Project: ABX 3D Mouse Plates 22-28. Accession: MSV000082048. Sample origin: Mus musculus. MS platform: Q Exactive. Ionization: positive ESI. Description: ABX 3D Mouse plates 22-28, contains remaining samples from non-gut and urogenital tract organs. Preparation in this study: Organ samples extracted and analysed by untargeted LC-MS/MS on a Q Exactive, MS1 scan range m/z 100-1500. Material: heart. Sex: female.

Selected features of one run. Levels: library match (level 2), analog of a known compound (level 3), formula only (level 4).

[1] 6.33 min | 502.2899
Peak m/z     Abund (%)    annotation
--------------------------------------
69.0704      4
83.0857      4            C6H11+
95.0856      4            C7H11+
120.9659     21
145.9974     7            C2H6NNaO3P+
164.0083     4            C2H8NNaO4P+
176.9926     5            C3H7NaO5P+
195.0027     15           C3H9NaO6P+
339.2889     31           C21H39O3+
379.2828     4            C21H40NaO4+
441.2365     24           C21H39NaO6P+ (C2H7NO lost)
459.2477     100          C21H41NaO7P+ (C2H5N lost)
460.2514     9
502.2870     16           precursor
Interpretation: C23H46NO7P, seen as [M+Na]+: LPE 18:1. Double-bond position and branching are not determined.

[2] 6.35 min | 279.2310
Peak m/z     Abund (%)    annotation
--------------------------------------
67.0545      69           C5H7+
69.0701      9            C5H9+
81.0699      100          C6H9+
93.0698      10           C7H9+
95.0854      90           C7H11+
107.0853     11           C8H11+
109.1010     39           C8H13+
121.1010     11           C9H13+
123.1166     25           C9H15+
135.1165     10           C10H15+
137.1323     18           C10H17+
151.1480     7            C11H19+
173.1323     11
279.2311     42           precursor
Interpretation: The ion is C18H31O2+. Confidence 1.00.

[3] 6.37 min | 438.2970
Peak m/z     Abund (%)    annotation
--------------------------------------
84.0808      9            C5H10N+
97.1011      2            C7H13+
155.0103     7            C3H8O5P+
266.2837     100          C18H36N+
267.2866     11
284.2940     47           C18H38NO+
285.2982     4
364.2603     5            C18H39NO4P+ (C3H6O2 lost)
420.2868     22           C21H43NO5P+ (H2O lost)
438.2966     19           precursor
Interpretation: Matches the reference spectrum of LPE O-16:1: C21H44NO6P, ion [M+H]+.

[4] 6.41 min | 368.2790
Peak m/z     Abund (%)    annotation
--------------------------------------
71.0857      9            C5H11+
81.0700      8            C6H9+
93.0700      6            C7H9+
107.0851     6            C8H11+
121.1004     5            C9H13+
133.1014     6            C10H13+
189.1277     5            C13H17O+
259.2058     6            C18H27O+
276.2318     9            C18H30NO+ (C3H8O3 lost)
277.2130     6
291.2300     7
308.2575     100          C19H34NO2+ (C2H4O2 lost)
350.2686     6            C21H36NO3+ (H2O lost)
368.2786     27           precursor
Interpretation: The ion is C21H38NO4+. Confidence 1.00.

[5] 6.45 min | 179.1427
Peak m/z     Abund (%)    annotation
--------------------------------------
67.0545      46           C5H7+
79.0543      39           C6H7+
81.0699      67           C6H9+ (C6H10O lost)
83.0492      24           C5H7O+ (C7H12 lost)
91.0541      33           C7H7+ (C5H12O lost)
93.0698      30           C7H9+ (C5H10O lost)
95.0853      54           C7H11+ (C5H8O lost)
97.0648      23           C6H9O+ (C6H10 lost)
109.0648     23           C7H9O+ (C5H10 lost)
119.0853     30           C9H11+ (C3H8O lost)
133.1007     23           C10H13+ (C2H6O lost)
155.9745     44
161.1322     24           C12H17+ (H2O lost)
179.1426     100          precursor
Interpretation: The ion is C12H19O+. May be an in-source fragment. Confidence 0.99.

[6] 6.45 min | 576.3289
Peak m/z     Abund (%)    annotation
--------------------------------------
57.0703      21           C4H9+
67.0545      4            C5H7+
71.0858      16           C5H11+
81.0335      100          C5H5O+
81.0701      11           C6H9+
83.0855      11           C6H11+
85.1012      13           C6H13+
95.0855      15           C7H11+
109.1008     5            C8H13+
123.0436     7            C7H7O2+
141.0538     5            C7H9O3+
184.0732     3
435.3094     85           C26H43O5+
436.3143     6
Interpretation: The ion is C28H51NO9P+. Likely class: Glycerophospholipids. Confidence 0.90.

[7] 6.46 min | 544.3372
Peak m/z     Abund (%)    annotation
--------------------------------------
51.9965      2
86.0963      20           C5H12N+
95.0854      4            C7H11+
104.1069     100          C5H14NO+
146.9811     20           C2H5NaO4P+
184.0726     4
210.0964     3
485.2630     27           C23H43NaO7P+ (C3H9N lost)
Interpretation: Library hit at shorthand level: LPC 18:1 | C26H52NO7P | [M+Na]+. The chain is known only by its carbons and double bonds.

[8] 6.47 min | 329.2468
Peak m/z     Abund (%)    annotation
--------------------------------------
67.0546      5            C5H7+
81.0699      22           C6H9+
83.0856      5            C6H11+
91.0540      11           C7H7+
93.0697      12           C7H9+
116.8393     5
117.0696     27           C9H9+
121.1007     7            C9H13+
131.0856     24           C10H11+
145.1005     30           C11H13+
159.1157     11           C12H15+
173.1325     9            C13H17+
289.1766     20
329.2470     100          precursor
Interpretation: The ion is C22H33O2+. Confidence 0.99.

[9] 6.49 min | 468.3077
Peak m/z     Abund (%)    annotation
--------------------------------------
57.0701      6            C4H9+
62.0603      22           C2H8NO+
71.0856      10           C5H11+
81.0699      4
83.0852      4
85.1012      4            C6H13+
86.0964      4
97.1013      3
123.1167     3
155.0101     5            C3H8O5P+
296.2953     4            C19H38NO+
314.2327     3
327.2891     100          C20H39O3+
328.2930     5
Interpretation: Lipid: LPE 17:0 (C22H46NO7P, [M+H]+). Branching and the place of the chain on the backbone are not determined.

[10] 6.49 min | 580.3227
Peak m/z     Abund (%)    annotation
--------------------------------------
60.0811      3
69.0701      3
81.0699      3
83.0855      3
86.0964      14           C5H12N+
95.0853      3
101.0232     5            C4H5O3+
109.1009     3
124.9995     5            C2H6O4P+
142.0262     10           C2H9NO4P+
175.0599     5            C7H11O5+
184.0730     100          C5H15NO4P+
339.2889     7            C21H39O3+
439.3044     18           C25H43O6+
Interpretation: The ion is C27H51NO10P+. Confidence 0.99.

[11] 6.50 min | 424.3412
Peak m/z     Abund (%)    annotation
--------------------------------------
55.0547      3
60.0811      15           C3H10N+
69.0702      11           C5H9+
83.0855      4            C6H11+
85.0284      100          C4H5O2+
86.0963      3
95.0855      3
109.1009     3
184.0726     4
424.3415     40           precursor
Interpretation: The ion is C25H46NO4+. Likely class: Fatty Acyls. Confidence 1.00.

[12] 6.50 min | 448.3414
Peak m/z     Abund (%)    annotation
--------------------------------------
60.0812      28           C3H10N+
67.0544      9            C5H7+
79.0542      18           C6H7+
81.0699      24           C6H9+
83.0857      7            C6H11+
85.0285      100          C4H5O2+
93.0698      22           C7H9+
95.0853      19           C7H11+
107.0858     7            C8H11+
119.0854     8            C9H11+
121.1006     6
155.0103     9
184.0737     19
448.3415     98           precursor
Interpretation: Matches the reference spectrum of CAR 20:4: C27H45NO4, ion [M+H]+. Double-bond position and branching are not determined.

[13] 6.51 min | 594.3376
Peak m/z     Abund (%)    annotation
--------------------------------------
67.0544      12           C5H7+
69.0701      17           C5H9+
81.0701      13           C6H9+
83.0855      14           C6H11+
86.0964      13           C5H12N+
87.0440      38           C4H7O2+
95.0854      14           C7H11+
115.0389     35           C5H7O3+
184.0731     100          C5H15NO4P+
189.0754     14           C8H13O5+
231.0860     14           C10H15O6+
339.2888     21           C21H39O3+
453.3204     88           C26H45O6+
454.3251     12
Interpretation: The ion is C28H53NO10P+. Confidence 0.96.

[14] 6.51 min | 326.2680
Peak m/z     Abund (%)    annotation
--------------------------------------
71.0858      94           C5H11+
81.0699      38           C6H9+
83.0855      33           C6H11+
97.1009      83           C7H13+
99.0803      100          C6H11O+
107.0855     59           C8H11+
125.0956     92           C8H13O+
126.1278     63
151.1117     33           C10H15O+
203.1273     79
212.1649     39           C12H22NO2+
277.2151     70           C18H29O2+ (CH7NO lost)
308.2571     43           C19H34NO2+ (H2O lost)
326.2684     61           precursor
Interpretation: The ion is C19H36NO3+. Confidence 0.99.

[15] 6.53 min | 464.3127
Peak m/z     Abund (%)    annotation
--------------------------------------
67.0547      7            C5H7+
69.0701      10           C5H9+
81.0701      9            C6H9+
84.0808      13           C5H10N+
95.0855      16           C7H11+
98.9841      9            H4O4P+
184.0732     4            C5H15NO4P+
292.2991     100          C20H38N+
293.3013     11
310.3093     71           C20H40NO+
311.3131     9
390.2768     10           C20H41NO4P+ (C3H6O2 lost)
446.3024     33           C23H45NO5P+ (H2O lost)
464.3104     35           precursor
Interpretation: C23H47NO6P+; most likely C23H46NO6P as [M+H]+. No structure assigned. Confidence 0.98.
Chance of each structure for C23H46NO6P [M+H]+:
  CCCCCC=CCC=CCCCCCCCCNCCOP(=O)(O)OCC(O)CO (in silico) (0.13)
  not listed (0.87)

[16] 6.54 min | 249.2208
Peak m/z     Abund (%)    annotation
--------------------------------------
55.0546      15           C4H7+
67.0544      16           C5H7+
69.0701      8            C5H9+
81.0700      26           C6H9+
93.0700      12           C7H9+
95.0853      23           C7H11+
97.1013      13           C7H13+
107.0856     14           C8H11+
109.1011     20           C8H13+
121.1008     8            C9H13+
135.1167     9            C10H15+
165.1270     19           C11H17O+ (C6H12 lost)
231.2113     29           C17H27+ (H2O lost)
249.2207     100          precursor
Interpretation: The ion is C17H29O+. Confidence 1.00.

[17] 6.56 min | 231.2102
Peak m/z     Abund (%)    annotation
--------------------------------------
81.0699      16           C6H9+
84.9597      25
91.0543      16           C7H7+
93.0699      22           C7H9+
95.0855      17           C7H11+
105.0697     23           C8H9+
119.0855     22           C9H11+
133.1010     38           C10H13+ (C7H14 lost)
147.1162     27           C11H15+ (C6H12 lost)
149.1325     15           C11H17+ (C6H10 lost)
161.1324     23           C12H17+ (C5H10 lost)
175.1479     17           C13H19+ (C4H8 lost)
192.9106     21
231.2106     100          precursor
Interpretation: The ion is C17H27+. Confidence 0.97.

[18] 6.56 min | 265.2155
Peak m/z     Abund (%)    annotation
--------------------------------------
67.0545      84           C5H7+
79.0543      19           C6H7+
81.0699      100          C6H9+
93.0698      27           C7H9+
95.0854      86           C7H11+
107.0851     23           C8H11+
109.1011     58           C8H13+
121.1011     28           C9H13+
123.1167     38           C9H15+
135.1166     30           C10H15+
149.1323     22           C11H17+
215.1789     23           C16H23+ (CH6O2 lost)
233.1897     23           C16H25O+ (CH4O lost)
265.2160     27           precursor
Interpretation: The ion is C17H29O2+. Likely class: Fatty Acyls. Confidence 1.00.

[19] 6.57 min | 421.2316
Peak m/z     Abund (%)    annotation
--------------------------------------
67.0545      1
71.0494      1
81.0698      2
134.9126     1
141.0878     1
146.9816     44           C2H5NaO4P+
184.0728     2
203.0438     8            C6H13NaO4P+
221.0549     11           C6H15NaO5P+
321.1431     34           C12H27NaO6P+
322.1481     1
421.2321     100          precursor
Interpretation: C18H39NaO7P+; most likely C18H39O7P as [M+Na]+. No structure assigned. Likely class: Organic phosphoric acids and derivatives. Confidence 1.00.
Chance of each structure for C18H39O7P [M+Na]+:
  Tri(butoxyethyl)phosphate, CCCCOCCOP(=O)(OCCOCCCC)OCCOCCCC (0.17)
  not listed (0.83)

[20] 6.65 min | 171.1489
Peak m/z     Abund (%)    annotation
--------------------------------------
55.0546      26           C4H7+
69.0703      14           C5H9+
72.0446      53           C3H6NO+ (C6H13N lost)
79.0543      12           C6H7+ (C3H12N2O lost)
83.0855      42           C6H11+ (C3H8N2O lost)
89.0709      86           C3H9N2O+ (C6H10 lost)
93.0698      33           C7H9+ (C2H10N2O lost)
95.0489      12
97.0648      21           C6H9O+ (C3H10N2 lost)
111.0804     32           C7H11O+ (C2H8N2 lost)
121.0647     11
139.0744     15
148.9768     32
171.1490     100          precursor
Interpretation: C9H19N2O+; most likely C9H18N2O as [M+H]+. No structure assigned. Confidence 0.93.

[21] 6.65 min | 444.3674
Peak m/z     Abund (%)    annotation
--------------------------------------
60.0812      11           C3H10N+
85.0284      100          C4H5O2+
103.0387     4            C4H7O3+
144.1017     4
145.0494     7            C6H9O4+
184.0732     3
444.3677     52           precursor
Interpretation: acylcarnitine; CAR 18:0;O; C25H49NO5; [M+H]+.

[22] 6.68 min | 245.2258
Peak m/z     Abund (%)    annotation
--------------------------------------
81.0699      19           C6H9+
91.0542      19           C7H7+
93.0697      17           C7H9+
95.0853      20           C7H11+
105.0696     9            C8H9+
107.0853     10           C8H11+
119.0853     25           C9H11+
121.1008     24           C9H13+
133.1009     37           C10H13+
147.1166     27           C11H15+ (C7H14 lost)
149.1322     10           C11H17+ (C7H12 lost)
161.1322     30           C12H17+ (C6H12 lost)
175.1479     18           C13H19+ (C5H10 lost)
245.2262     100          precursor
Interpretation: The ion is C18H29+. May be an in-source fragment. Confidence 1.00.

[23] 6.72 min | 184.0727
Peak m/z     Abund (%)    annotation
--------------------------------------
55.0547      4            C4H7+
60.0811      12           C3H10N+
71.0732      2
83.0855      3
86.0964      58           C5H12N+ (H3PO4 lost)
87.0997      1
97.1011      6
98.9840      2            H4O4P+ (C5H11N lost)
104.1068     2
107.0854     2
118.9671     4
124.9996     39           C2H6O4P+ (C3H9N lost)
125.0960     3
184.0730     100          precursor
Interpretation: The ion is C5H15NO4P+. Confidence 1.00.

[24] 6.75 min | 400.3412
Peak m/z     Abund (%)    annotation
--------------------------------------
60.0811      12           C3H10N+
85.0284      100          C4H5O2+
144.1015     2
341.2678     5            C20H37O4+ (C3H9N lost)
400.3413     37           precursor
Interpretation: The ion is C23H46NO4+. Confidence 1.00.

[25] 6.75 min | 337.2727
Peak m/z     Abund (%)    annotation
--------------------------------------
57.0339      18           C3H5O+
67.0545      39           C5H7+
69.0701      26           C5H9+
81.0699      62           C6H9+
83.0855      23           C6H11+
93.0699      13           C7H9+
95.0854      55           C7H11+
97.1009      16           C7H13+
107.0853     13           C8H11+
109.1010     40           C8H13+
121.1010     16           C9H13+
123.1165     22           C9H15+
263.2357     14           C18H31O+ (C3H6O2 lost)
337.2726     100          precursor
Interpretation: The ion is C21H37O3+. Confidence 1.00.

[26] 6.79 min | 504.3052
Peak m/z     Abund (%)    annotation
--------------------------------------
57.0702      5
71.0857      5
120.9659     17
145.9976     7            C2H6NNaO3P+
164.0077     4            C2H8NNaO4P+
176.9920     5            C3H7NaO5P+
195.0025     17           C3H9NaO6P+
341.3046     37           C21H41O3+
342.3078     4
381.2978     5            C21H42NaO4+
443.2525     24           C21H41NaO6P+ (C2H7NO lost)
461.2629     100          C21H43NaO7P+ (C2H5N lost)
462.2652     10
504.3042     14           precursor
Interpretation: LPE 18:0, C23H48NO7P, [M+Na]+ (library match).

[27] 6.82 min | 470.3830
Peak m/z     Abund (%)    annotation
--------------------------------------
60.0812      14           C3H10N+
69.0702      2
83.0854      3
85.0284      100          C4H5O2+
86.0963      6            C5H12N+
95.0855      3
97.1008      2
109.1015     2
145.0493     7            C6H9O4+
184.0731     2
470.3829     54           precursor
Interpretation: [M+H]+ of CAR 20:1;O, C27H51NO5 (rule-based lipid annotation).

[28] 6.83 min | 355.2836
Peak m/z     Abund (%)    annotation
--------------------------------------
55.0546      28           C4H7+
57.0702      41           C4H9+
67.0545      38           C5H7+
69.0701      79           C5H9+
71.0856      40           C5H11+
81.0699      79           C6H9+
83.0856      62           C6H11+
95.0853      100          C7H11+
97.1010      62           C7H13+
107.0855     31           C8H11+
109.1010     56           C8H13+
123.1166     23           C9H15+
263.2366     31           C18H31O+ (C3H8O3 lost)
355.2837     86           precursor
Interpretation: C21H39O4+; most likely C21H38O4 as [M+H]+. No structure assigned. Confidence 0.94.

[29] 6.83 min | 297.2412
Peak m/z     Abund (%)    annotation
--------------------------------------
67.0544      40           C5H7+
69.0703      14           C5H9+
71.0858      86           C5H11+
81.0698      62           C6H9+
95.0855      49           C7H11+
99.0803      100          C6H11O+
104.1068     26
107.0854     13           C8H11+
109.1010     24           C8H13+
135.1165     25           C10H15+
147.1169     62           C11H15+
153.1270     21           C10H17O+
243.2100     14           C18H27+ (3 H2O lost)
279.2304     68           C18H31O2+ (H2O lost)
Interpretation: The ion is C18H33O3+. Confidence 1.00.

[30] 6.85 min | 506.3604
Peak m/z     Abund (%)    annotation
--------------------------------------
57.0703      7            C4H9+
71.0732      7
71.0856      5            C5H11+
81.0698      4
85.1011      5            C6H13+
86.0964      100          C5H12N+
95.0854      7            C7H11+
124.9996     25           C2H6O4P+
163.0152     31           C5H8O4P+
181.0255     6            C5H10O5P+
184.0735     6            C5H15NO4P+
447.2867     13           C23H44O6P+ (C3H9N lost)
506.3596     84           precursor
Interpretation: The ion is C26H53NO6P+. Confidence 1.00.

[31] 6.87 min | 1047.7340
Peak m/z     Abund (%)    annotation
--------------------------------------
60.0811      5            C3H10N+
86.0965      14           C5H12N+
104.1069     98           C5H14NO+
184.0731     100          C5H15NO4P+
506.3606     6
524.3707     35
Interpretation: The ion is C52H109N2O14P2+. Confidence 0.99.

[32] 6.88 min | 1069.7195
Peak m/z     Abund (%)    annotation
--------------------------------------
86.0964      8            C5H12N+
104.1069     100          C5H14NO+
147.0127     4
325.0009     4
362.2245     5
430.3136     4            C21H45NNaO6+
487.2798     19
546.3517     15
749.1049     4
Interpretation: The ion is C52H108N2NaO14P2+. Confidence 0.99.

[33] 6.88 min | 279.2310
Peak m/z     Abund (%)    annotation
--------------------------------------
57.0703      34           C4H9+
67.0545      69           C5H7+
69.0701      56           C5H9+
81.0699      98           C6H9+
83.0855      30           C6H11+
93.0698      48           C7H9+
95.0854      85           C7H11+
107.0854     42           C8H11+
109.1010     49           C8H13+
121.1010     39           C9H13+
135.1165     43           C10H15+
153.1272     49           C10H17O+
261.2207     28           C18H29O+ (H2O lost)
279.2311     100          precursor
Interpretation: The ion is C18H31O2+. Confidence 1.00. Possibly an in-source product of 29.
